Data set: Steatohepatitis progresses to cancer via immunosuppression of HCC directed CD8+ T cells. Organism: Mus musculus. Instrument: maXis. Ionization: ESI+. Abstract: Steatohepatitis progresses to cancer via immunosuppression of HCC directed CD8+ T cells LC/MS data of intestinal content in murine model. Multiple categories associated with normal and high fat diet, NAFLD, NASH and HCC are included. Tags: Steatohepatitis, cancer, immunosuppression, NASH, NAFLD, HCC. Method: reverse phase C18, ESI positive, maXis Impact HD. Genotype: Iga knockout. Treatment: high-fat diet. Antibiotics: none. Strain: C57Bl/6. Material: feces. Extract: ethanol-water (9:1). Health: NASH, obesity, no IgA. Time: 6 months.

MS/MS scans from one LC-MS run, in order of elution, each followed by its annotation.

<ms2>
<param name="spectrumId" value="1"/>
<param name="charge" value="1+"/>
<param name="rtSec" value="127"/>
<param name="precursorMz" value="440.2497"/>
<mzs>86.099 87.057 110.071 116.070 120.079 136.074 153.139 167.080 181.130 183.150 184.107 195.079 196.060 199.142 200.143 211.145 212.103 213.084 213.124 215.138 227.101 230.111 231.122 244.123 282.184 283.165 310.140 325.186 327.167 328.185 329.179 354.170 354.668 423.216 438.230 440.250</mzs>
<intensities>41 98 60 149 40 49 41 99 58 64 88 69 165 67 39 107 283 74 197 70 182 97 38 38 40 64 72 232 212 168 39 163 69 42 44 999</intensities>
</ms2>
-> Likely formula C20H33N5O6 ([M+H]+, ion C20H34N5O6+). Confidence 0.98.
Assigned peaks: m/z 110.071 C5H8N3+; m/z 153.139 C9H17N2+; m/z 181.130 C5H17N4O3+; m/z 183.150 C10H19N2O+; m/z 184.107 C8H14N3O2+; m/z 195.079 C12H9N3+•; m/z 196.060 C9H10NO4+; m/z 200.143 C14H18N+; m/z 211.145 C11H19N2O2+; m/z 212.103 C9H14N3O3+; m/z 227.101 C8H13N5O3+•; m/z 231.122 C11H19O5+; m/z 283.165 C14H23N2O4+; m/z 310.140 C14H20N3O5+; m/z 325.186 C15H25N4O4+; m/z 327.167 C14H23N4O5+; m/z 354.170 C19H22N4O3+•; m/z 440.250 precursor

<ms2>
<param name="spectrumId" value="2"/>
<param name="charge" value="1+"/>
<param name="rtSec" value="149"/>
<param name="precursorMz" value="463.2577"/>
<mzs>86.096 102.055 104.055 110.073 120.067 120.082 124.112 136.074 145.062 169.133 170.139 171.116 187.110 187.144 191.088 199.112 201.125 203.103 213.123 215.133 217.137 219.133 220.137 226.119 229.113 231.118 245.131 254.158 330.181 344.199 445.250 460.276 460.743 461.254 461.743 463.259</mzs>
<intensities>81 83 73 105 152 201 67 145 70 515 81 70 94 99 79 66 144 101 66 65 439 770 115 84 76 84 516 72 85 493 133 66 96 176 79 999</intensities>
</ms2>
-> Likely formula C20H38N4O6S ([M+H]+, ion C20H39N4O6S+). Confidence 0.94.
Assigned peaks: m/z 86.096 C5H12N+; m/z 102.055 C4H8NO2+; m/z 124.112 C8H14N+; m/z 136.074 C6H8N4+•; m/z 169.133 C9H17N2O+; m/z 171.116 C13H15+; m/z 187.110 C11H13N3+•; m/z 187.144 C9H19N2O2+; m/z 191.088 C12H15S+; m/z 199.112 C14H15O+; m/z 201.125 C12H15N3+•; m/z 203.103 C8H15N2O4+; m/z 213.123 C10H17N2O3+; m/z 215.133 C9H19N4S+; m/z 217.137 C10H21N2OS+; m/z 219.133 C9H19N2O4+; m/z 226.119 C10H16N3O3+; m/z 245.131 C11H21N2O2S+; m/z 330.181 C18H24N3O3+; m/z 344.199 C16H30N3O3S+; m/z 463.259 precursor

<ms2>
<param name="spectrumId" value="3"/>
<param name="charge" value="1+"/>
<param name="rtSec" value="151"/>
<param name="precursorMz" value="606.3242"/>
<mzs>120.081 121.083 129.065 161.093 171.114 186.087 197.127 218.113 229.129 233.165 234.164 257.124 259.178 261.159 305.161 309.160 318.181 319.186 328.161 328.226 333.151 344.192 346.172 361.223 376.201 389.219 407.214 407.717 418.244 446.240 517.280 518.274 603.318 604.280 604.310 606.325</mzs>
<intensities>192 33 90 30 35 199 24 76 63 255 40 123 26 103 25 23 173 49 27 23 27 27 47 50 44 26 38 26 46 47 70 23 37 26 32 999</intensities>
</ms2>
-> Likely formula C28H43N7O8 ([M+H]+, ion C28H44N7O8+). Likely class: Polypeptides. Confidence 0.96.
Assigned peaks: m/z 120.081 C8H10N+; m/z 129.065 C5H9N2O2+; m/z 161.093 C6H13N2O3+; m/z 186.087 C7H12N3O3+; m/z 218.113 C8H16N3O4+; m/z 229.129 C9H17N4O3+; m/z 233.165 C14H21N2O+; m/z 261.159 C15H21N2O2+; m/z 305.161 C15H21N4O3+; m/z 309.160 C19H21N2O2+; m/z 318.181 C17H24N3O3+; m/z 328.161 C13H22N5O5+; m/z 328.226 C21H30NO2+; m/z 333.151 C11H21N6O6+; m/z 344.192 C14H26N5O5+; m/z 346.172 C13H24N5O6+; m/z 376.201 C20H28N2O5+•; m/z 407.214 C16H31N4O8+; m/z 446.240 C22H32N5O5+; m/z 606.325 precursor

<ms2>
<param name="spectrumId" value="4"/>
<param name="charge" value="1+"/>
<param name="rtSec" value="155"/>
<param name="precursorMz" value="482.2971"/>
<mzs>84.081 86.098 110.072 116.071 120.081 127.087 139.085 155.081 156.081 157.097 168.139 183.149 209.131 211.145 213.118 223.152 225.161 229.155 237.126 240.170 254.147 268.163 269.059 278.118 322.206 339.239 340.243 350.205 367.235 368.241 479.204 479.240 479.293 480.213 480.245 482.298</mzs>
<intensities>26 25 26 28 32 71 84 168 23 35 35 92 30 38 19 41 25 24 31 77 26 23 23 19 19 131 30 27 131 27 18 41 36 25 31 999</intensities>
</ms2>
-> Likely formula C23H39N5O6 ([M+H]+, ion C23H40N5O6+). Likely class: Polypeptides. Confidence 0.95.
Assigned peaks: m/z 84.081 C5H10N+; m/z 110.072 C5H8N3+; m/z 116.071 C5H10NO2+; m/z 120.081 C8H10N+; m/z 127.087 C6H11N2O+; m/z 139.085 C5H9N5+•; m/z 155.081 C7H11N2O2+; m/z 157.097 C7H13N2O2+; m/z 183.149 C10H19N2O+; m/z 211.145 C11H19N2O2+; m/z 229.155 C11H21N2O3+; m/z 240.170 C12H22N3O2+; m/z 339.239 C17H31N4O3+; m/z 367.235 C18H31N4O4+; m/z 482.298 precursor

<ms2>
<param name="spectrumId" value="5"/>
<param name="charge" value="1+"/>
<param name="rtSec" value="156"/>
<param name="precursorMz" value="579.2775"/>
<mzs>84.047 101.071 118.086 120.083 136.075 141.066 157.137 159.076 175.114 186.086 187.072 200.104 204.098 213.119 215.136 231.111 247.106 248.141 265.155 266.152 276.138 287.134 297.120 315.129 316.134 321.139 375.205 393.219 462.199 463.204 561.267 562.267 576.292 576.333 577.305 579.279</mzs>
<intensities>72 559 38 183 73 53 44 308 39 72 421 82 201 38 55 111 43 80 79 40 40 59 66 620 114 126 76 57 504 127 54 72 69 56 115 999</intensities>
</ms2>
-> Likely formula C26H38N6O9 ([M+H]+, ion C26H39N6O9+). Likely class: Carboxylic acids and derivatives. Confidence 0.94.
Assigned peaks: m/z 101.071 C4H9N2O+; m/z 118.086 C5H12NO2+; m/z 136.075 C8H10NO+; m/z 141.066 C6H9N2O2+; m/z 159.076 C6H11N2O3+; m/z 187.072 C7H11N2O4+; m/z 204.098 C7H14N3O4+; m/z 213.119 C5H17N4O5+; m/z 231.111 C11H13N5O+•; m/z 248.141 C15H20O3+•; m/z 265.155 C14H21N2O3+; m/z 276.138 C19H18NO+; m/z 297.120 C12H17N4O5+; m/z 315.129 C12H19N4O6+; m/z 321.139 C11H21N4O7+; m/z 375.205 C24H27N2O2+; m/z 393.219 C24H29N2O3+; m/z 561.267 C26H37N6O8+ loss of H2O; m/z 579.279 precursor

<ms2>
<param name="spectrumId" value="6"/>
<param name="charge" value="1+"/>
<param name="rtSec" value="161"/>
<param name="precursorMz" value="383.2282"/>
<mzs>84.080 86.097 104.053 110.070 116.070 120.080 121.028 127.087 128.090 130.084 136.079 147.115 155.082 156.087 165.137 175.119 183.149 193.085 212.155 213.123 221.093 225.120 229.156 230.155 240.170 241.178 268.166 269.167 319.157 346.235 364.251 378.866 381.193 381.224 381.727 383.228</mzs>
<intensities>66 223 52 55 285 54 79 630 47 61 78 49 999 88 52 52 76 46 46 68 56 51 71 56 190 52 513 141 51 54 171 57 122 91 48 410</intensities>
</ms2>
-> Likely formula C18H30N4O5 ([M+H]+, ion C18H31N4O5+). Likely class: Polypeptides. Confidence 0.95.
Assigned peaks: m/z 84.080 C5H10N+; m/z 86.097 C5H12N+; m/z 116.070 C5H10NO2+; m/z 120.080 C8H10N+; m/z 121.028 C7H5O2+; m/z 127.087 C6H11N2O+; m/z 155.082 C7H11N2O2+; m/z 175.119 C6H15N4O2+; m/z 183.149 C10H19N2O+; m/z 193.085 C11H13O3+; m/z 213.123 C10H17N2O3+; m/z 225.120 C6H17N4O5+; m/z 240.170 C12H22N3O2+; m/z 268.166 C13H22N3O3+; m/z 383.228 precursor
Structure candidates for C18H30N4O5 [M+H]+, most likely first: 0.15 CCC(C)C(NC(=O)C1CCCN1C(=O)CN)C(=O)N1CCCC1C(=O)O; 0.04 CC(C)CC(NC(=O)C1CCCN1C(=O)CN)C(=O)N1CCCC1C(=O)O (in silico); 0.81 not listed

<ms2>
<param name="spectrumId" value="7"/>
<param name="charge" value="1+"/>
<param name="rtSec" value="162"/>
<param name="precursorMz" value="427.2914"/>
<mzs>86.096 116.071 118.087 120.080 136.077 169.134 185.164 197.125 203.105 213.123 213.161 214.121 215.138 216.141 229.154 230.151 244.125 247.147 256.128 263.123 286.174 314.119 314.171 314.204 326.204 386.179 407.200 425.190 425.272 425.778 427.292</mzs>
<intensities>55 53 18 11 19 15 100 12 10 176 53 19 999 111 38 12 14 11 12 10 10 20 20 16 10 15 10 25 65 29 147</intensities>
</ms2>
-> Likely formula C21H38N4O5 ([M+H]+, ion C21H39N4O5+). Likely class: Polypeptides. Confidence 0.97.
Assigned peaks: m/z 86.096 C5H12N+; m/z 116.071 C5H10NO2+; m/z 213.123 C10H17N2O3+; m/z 213.161 C11H21N2O2+; m/z 215.138 C10H19N2O3+; m/z 427.292 precursor
Structure candidates for C21H38N4O5 [M+H]+, most likely first: 0.08 CC(C)CC(NC(=O)C(N)C(C)C)C(=O)N1CCCC1C(=O)NC(C(=O)O)C(C)C; 0.05 CCC(C)C(NC(=O)C(N)C(C)C)C(=O)N1CCCC1C(=O)NC(C(=O)O)C(C)C (in silico); 0.04 CC(C)CC(N)C(=O)NC(C(=O)N1CCCC1C(=O)NC(C(=O)O)C(C)C)C(C)C (in silico); 0.03 CCC(C)C(N)C(=O)NC(C(=O)N1CCCC1C(=O)NC(C(=O)O)C(C)C)C(C)C (in silico); 0.80 not listed

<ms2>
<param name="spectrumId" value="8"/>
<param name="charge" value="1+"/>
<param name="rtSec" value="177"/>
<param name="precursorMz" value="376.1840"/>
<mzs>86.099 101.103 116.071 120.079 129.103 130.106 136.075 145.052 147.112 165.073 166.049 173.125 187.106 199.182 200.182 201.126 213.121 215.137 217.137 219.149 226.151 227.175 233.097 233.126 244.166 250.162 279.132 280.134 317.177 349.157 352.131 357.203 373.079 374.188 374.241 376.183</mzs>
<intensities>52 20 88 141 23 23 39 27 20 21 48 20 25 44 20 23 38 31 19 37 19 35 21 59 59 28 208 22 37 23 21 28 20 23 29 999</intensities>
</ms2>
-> Likely formula C17H27N3O5 ([M+Na]+, ion C17H27N3NaO5+). Likely class: Carboxylic acids and derivatives. This ion alone may not settle the call. Confidence 0.91.
Assigned peaks: m/z 116.071 C5H10NO2+; m/z 120.079 C6H11NNa+; m/z 129.103 C6H13N2O+; m/z 136.075 C8H10NO+; m/z 145.052 C9H7NO+•; m/z 147.112 C6H15N2O2+; m/z 166.049 C8H8NO3+; m/z 187.106 C6H16N2NaO3+; m/z 213.121 C8H18N2NaO3+; m/z 215.137 C8H20N2NaO3+; m/z 219.149 C13H19N2O+; m/z 227.175 C12H23N2O2+; m/z 233.126 C11H18N2NaO2+; m/z 244.166 C11H22N3O3+; m/z 279.132 C12H20N2NaO4+ loss of C5H7NO; m/z 376.183 precursor

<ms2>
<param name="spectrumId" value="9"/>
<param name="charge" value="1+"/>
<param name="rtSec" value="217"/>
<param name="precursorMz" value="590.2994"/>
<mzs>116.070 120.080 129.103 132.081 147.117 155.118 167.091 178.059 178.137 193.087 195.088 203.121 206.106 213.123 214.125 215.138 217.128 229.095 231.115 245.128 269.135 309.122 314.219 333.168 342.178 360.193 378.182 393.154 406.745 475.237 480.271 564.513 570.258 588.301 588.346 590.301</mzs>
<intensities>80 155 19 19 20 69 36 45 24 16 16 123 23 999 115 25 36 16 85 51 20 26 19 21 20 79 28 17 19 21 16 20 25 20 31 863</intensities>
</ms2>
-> Likely formula C29H43N5O6S ([M+H]+, ion C29H44N5O6S+). Likely class: Polypeptides. Confidence 0.95.
Assigned peaks: m/z 116.070 C5H10NO2+; m/z 120.080 C8H10N+; m/z 155.118 C8H15N2O+; m/z 203.121 C9H19N2OS+; m/z 213.123 C10H17N2O3+; m/z 245.128 C14H17N2O2+; m/z 590.301 precursor
Structure candidates for C29H43N5O6S [M+H]+, most likely first: 0.20 CSCCC(NC(=O)C(N)C(C)C)C(=O)NC(Cc1ccccc1)C(=O)N1CCCC1C(=O)N1CCCC1C(=O)O (in silico); 0.80 not listed

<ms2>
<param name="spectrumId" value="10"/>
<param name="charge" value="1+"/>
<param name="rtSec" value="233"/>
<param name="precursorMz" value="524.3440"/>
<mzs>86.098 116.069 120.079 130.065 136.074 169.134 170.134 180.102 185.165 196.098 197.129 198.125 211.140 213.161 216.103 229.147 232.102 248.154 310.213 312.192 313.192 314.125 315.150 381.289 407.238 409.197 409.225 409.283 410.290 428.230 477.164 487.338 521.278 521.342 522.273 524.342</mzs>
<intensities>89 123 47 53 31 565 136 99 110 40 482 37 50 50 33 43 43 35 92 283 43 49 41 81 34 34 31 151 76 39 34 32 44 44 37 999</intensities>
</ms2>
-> Likely formula C26H45N5O6 ([M+H]+, ion C26H46N5O6+). Likely class: Polypeptides. Confidence 0.95.
Assigned peaks: m/z 130.065 C9H8N+; m/z 169.134 C9H17N2O+; m/z 180.102 C10H14NO2+; m/z 185.165 C10H21N2O+; m/z 197.129 C10H17N2O2+; m/z 211.140 C6H19N4O4+; m/z 216.103 C13H14NO2+; m/z 310.213 C16H28N3O3+; m/z 312.192 C15H26N3O4+; m/z 381.289 C25H37N2O+; m/z 524.342 precursor
Structure candidates for C26H45N5O6 [M+H]+, most likely first: 0.07 CC(C)CC(NC(=O)C(N)C(C)C)C(=O)N1CCCC1C(=O)NC(C(=O)N1CCCC1C(=O)O)C(C)C; 0.03 CCC(C)C(NC(=O)C(N)C(C)C)C(=O)N1CCCC1C(=O)NC(C(=O)N1CCCC1C(=O)O)C(C)C (in silico); 0.90 not listed

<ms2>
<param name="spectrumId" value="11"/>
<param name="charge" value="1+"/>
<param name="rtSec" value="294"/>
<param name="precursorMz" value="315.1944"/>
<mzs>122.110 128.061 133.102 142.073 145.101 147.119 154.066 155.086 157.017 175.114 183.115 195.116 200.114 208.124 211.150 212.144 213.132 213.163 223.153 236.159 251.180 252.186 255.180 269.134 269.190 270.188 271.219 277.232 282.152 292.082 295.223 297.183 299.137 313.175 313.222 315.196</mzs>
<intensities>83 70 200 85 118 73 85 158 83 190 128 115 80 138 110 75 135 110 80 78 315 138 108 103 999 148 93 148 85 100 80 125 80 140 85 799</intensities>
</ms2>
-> Ion formula C20H27O3+; adduct and structure open. Confidence 0.98.
Assigned peaks: m/z 133.102 C10H13+; m/z 145.101 C11H13+; m/z 155.086 C12H11+; m/z 195.116 C15H15+; m/z 208.124 C16H16+•; m/z 213.163 C16H21+; m/z 251.180 C19H23+ loss of CH2O2 + H2O; m/z 269.190 C19H25O+ loss of CH2O2; m/z 315.196 precursor
Structure candidates for C20H28O4 [M+H-H2O]+, most likely first: 0.14 CC(C)(O)c1ccc2c(c1)C(O)CC1C(C)(C(=O)O)CCCC21C; 0.86 not listed

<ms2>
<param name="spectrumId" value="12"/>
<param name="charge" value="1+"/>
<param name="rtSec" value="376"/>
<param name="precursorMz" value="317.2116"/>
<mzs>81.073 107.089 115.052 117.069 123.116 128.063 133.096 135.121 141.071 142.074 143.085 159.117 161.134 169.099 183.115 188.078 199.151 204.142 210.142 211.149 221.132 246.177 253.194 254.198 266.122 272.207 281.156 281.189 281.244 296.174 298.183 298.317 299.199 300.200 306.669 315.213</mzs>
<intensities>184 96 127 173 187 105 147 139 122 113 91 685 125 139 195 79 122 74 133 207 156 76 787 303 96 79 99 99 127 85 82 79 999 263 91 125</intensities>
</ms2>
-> Ion formula C20H29O3+; adduct and structure open. Confidence 0.97.
Assigned peaks: m/z 123.116 C9H15+; m/z 141.071 C11H9+; m/z 143.085 C11H11+; m/z 159.117 C12H15+; m/z 221.132 C17H17+ loss of C3H12O3; m/z 253.194 C19H25+ loss of CH2O2 + H2O; m/z 281.189 C20H25O+ loss of 2 H2O; m/z 299.199 C20H27O2+ loss of H2O

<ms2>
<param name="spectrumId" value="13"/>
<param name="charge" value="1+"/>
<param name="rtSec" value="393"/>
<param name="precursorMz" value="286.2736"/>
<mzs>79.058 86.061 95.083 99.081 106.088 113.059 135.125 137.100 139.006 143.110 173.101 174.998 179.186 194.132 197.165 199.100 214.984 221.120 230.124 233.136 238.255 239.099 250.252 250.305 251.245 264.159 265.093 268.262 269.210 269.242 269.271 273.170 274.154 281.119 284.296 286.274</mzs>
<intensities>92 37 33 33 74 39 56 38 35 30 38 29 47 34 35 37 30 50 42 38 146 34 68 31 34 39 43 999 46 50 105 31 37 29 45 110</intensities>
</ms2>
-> Likely formula C17H35NO2 ([M+H]+, ion C17H36NO2+). Confidence 0.95.
Assigned peaks: m/z 250.252 C17H32N+ loss of 2 H2O; m/z 268.262 C17H34NO+ loss of H2O; m/z 286.274 precursor

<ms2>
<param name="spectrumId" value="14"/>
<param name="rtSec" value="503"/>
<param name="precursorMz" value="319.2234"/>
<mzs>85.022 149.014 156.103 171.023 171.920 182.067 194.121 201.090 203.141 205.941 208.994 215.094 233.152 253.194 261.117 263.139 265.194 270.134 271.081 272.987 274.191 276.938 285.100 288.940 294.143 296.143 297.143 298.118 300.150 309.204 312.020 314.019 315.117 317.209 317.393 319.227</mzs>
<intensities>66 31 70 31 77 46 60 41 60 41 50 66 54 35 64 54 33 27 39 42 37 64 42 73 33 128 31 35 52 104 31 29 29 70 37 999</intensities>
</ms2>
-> No annotation.

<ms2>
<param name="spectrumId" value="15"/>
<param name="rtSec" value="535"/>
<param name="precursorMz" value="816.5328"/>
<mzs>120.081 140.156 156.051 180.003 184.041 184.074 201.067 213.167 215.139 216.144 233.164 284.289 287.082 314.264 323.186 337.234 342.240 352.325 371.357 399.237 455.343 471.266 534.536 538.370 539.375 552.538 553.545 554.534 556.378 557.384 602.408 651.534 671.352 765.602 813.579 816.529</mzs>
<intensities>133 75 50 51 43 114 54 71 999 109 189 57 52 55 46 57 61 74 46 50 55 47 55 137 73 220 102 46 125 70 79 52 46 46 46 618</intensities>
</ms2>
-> No annotation.

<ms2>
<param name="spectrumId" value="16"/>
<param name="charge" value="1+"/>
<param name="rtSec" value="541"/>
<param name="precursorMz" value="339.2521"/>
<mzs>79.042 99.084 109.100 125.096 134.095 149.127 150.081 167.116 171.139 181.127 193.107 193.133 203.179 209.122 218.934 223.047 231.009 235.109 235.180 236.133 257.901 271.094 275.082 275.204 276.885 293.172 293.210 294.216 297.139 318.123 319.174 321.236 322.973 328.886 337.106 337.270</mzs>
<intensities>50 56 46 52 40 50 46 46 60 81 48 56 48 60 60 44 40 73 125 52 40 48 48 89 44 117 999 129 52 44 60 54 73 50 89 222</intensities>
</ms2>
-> Ion formula C20H35O4+; adduct and structure open. Confidence 0.98.
Assigned peaks: m/z 125.096 C8H13O+; m/z 171.139 C10H19O2+; m/z 203.179 C15H23+; m/z 293.210 C18H29O3+ loss of C2H6O
